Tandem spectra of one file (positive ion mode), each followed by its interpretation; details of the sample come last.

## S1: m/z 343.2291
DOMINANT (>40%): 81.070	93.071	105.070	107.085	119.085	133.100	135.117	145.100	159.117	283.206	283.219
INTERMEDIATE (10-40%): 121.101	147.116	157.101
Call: Ion formula C22H31O3+; adduct and structure open. RT 626 s.
Peak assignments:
- m/z 81.070 C6H9+
- m/z 93.071 C7H9+
- m/z 105.070 C8H9+
- m/z 107.085 C8H11+
- m/z 119.085 C9H11+
- m/z 121.101 C9H13+
- m/z 133.100 C10H13+
- m/z 135.117 C10H15+
- m/z 145.100 C11H13+ loss of C11H18O3
- m/z 147.116 C11H15+ loss of C11H16O3
- m/z 157.101 C12H13+ loss of C10H18O3
- m/z 159.117 C12H15+ loss of C10H16O3
- m/z 283.206 C20H27O+ loss of C2H4O2

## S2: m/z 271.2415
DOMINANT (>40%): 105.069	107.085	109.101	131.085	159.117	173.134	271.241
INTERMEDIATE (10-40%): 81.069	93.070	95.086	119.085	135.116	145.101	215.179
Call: Ion formula C20H31+; adduct and structure open. RT 631 s.
Peak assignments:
- m/z 81.069 C6H9+ loss of C14H22
- m/z 93.070 C7H9+ loss of C13H22
- m/z 95.086 C7H11+ loss of C13H20
- m/z 105.069 C8H9+ loss of C12H22
- m/z 107.085 C8H11+ loss of C12H20
- m/z 109.101 C8H13+ loss of C12H18
- m/z 119.085 C9H11+ loss of C11H20
- m/z 131.085 C10H11+ loss of C10H20
- m/z 135.116 C10H15+ loss of C10H16
- m/z 145.101 C11H13+ loss of C9H18
- m/z 159.117 C12H15+ loss of C8H16
- m/z 173.134 C13H17+ loss of C7H14
- m/z 215.179 C16H23+ loss of C4H8
- m/z 271.241 precursor

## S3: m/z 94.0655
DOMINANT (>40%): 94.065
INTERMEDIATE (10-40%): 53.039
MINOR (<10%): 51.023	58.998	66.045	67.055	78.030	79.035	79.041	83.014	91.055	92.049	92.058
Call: Ion formula C6H8N+; adduct and structure open. Class: Pyridines and derivatives. RT 624 s.
Peak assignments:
- m/z 51.023 C4H3+ loss of C2H5N
- m/z 53.039 C4H5+ loss of C2H3N
- m/z 67.055 C5H7+ loss of HCN
- m/z 79.041 C5H5N+•

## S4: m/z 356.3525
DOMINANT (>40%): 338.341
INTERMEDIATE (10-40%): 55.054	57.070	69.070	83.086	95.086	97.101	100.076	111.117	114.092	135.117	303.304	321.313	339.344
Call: Ion formula C22H46NO2+; adduct and structure open. Class: Fatty Acyls. RT 629 s.
Peak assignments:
- m/z 55.054 C4H7+
- m/z 57.070 C4H9+
- m/z 69.070 C5H9+
- m/z 83.086 C6H11+
- m/z 95.086 C7H11+
- m/z 97.101 C7H13+
- m/z 100.076 C5H10NO+
- m/z 111.117 C8H15+
- m/z 114.092 C6H12NO+
- m/z 135.117 C10H15+
- m/z 303.304 C22H39+ loss of 2 H2O + NH3
- m/z 321.313 C22H41O+ loss of H2O + NH3
- m/z 338.341 C22H44NO+ loss of H2O

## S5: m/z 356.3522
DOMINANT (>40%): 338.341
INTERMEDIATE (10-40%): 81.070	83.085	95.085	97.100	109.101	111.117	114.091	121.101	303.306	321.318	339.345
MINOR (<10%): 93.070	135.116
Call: Ion C22H46NO2+, likely [M+H]+ of C22H45NO2; structure open. Class: Fatty Acyls. RT 627 s.
Peak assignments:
- m/z 81.070 C6H9+
- m/z 83.085 C6H11+
- m/z 93.070 C7H9+
- m/z 95.085 C7H11+
- m/z 97.100 C7H13+
- m/z 109.101 C8H13+
- m/z 111.117 C8H15+
- m/z 114.091 C6H12NO+
- m/z 121.101 C9H13+
- m/z 135.116 C10H15+
- m/z 303.306 C22H39+ loss of 2 H2O + NH3
- m/z 338.341 C22H44NO+ loss of H2O

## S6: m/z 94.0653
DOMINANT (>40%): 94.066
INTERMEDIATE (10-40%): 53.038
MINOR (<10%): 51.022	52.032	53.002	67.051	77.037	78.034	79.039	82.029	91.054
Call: Ion formula C6H8N+; adduct and structure open. RT 625 s.
Peak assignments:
- m/z 51.022 C4H3+ loss of C2H5N
- m/z 53.038 C4H5+ loss of C2H3N
- m/z 77.037 C6H5+ loss of NH3
- m/z 78.034 C5H4N+ loss of CH4
- m/z 94.066 precursor

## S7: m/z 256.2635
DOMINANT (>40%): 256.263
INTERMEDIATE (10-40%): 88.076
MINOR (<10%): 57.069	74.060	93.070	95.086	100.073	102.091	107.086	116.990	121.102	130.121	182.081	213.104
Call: Palmitamide, CCCCCCCCCCCCCCCC(N)=O or a close isomer (C16H33NO, [M+H]+). Class: Fatty Acyls. RT 626 s.
Peak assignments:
- m/z 74.060 C3H8NO+ loss of C13H26
- m/z 88.076 C4H10NO+ loss of C12H24
- m/z 93.070 C7H9+ loss of C9H25NO
- m/z 95.086 C7H11+ loss of C9H23NO
- m/z 102.091 C5H12NO+ loss of C11H22
- m/z 107.086 C8H11+ loss of C8H23NO
- m/z 121.102 C9H13+ loss of C7H21NO
- m/z 130.121 C7H16NO+ loss of C9H18
- m/z 256.263 precursor
Possible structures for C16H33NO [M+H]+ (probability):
- Palmitamide, CCCCCCCCCCCCCCCC(N)=O, p=39%
- none of these, p=61%

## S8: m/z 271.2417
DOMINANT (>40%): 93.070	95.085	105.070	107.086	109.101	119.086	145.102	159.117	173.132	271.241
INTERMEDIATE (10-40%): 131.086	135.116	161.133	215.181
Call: Ion formula C20H31+; adduct and structure open. RT 630 s.
Peak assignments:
- m/z 93.070 C7H9+ loss of C13H22
- m/z 95.085 C7H11+ loss of C13H20
- m/z 105.070 C8H9+ loss of C12H22
- m/z 107.086 C8H11+ loss of C12H20
- m/z 109.101 C8H13+ loss of C12H18
- m/z 119.086 C9H11+ loss of C11H20
- m/z 131.086 C10H11+ loss of C10H20
- m/z 135.116 C10H15+ loss of C10H16
- m/z 145.102 C11H13+ loss of C9H18
- m/z 159.117 C12H15+ loss of C8H16
- m/z 161.133 C12H17+ loss of C8H14
- m/z 173.132 C13H17+ loss of C7H14
- m/z 215.181 C16H23+ loss of C4H8
- m/z 271.241 precursor

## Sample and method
Source: Dictyotales
MS platform: UHPLC-ESI-MS qTof
Preparation in this study: Algal samples extracted, analysed by UHPLC-ESI-qTOF MS/MS.
Study: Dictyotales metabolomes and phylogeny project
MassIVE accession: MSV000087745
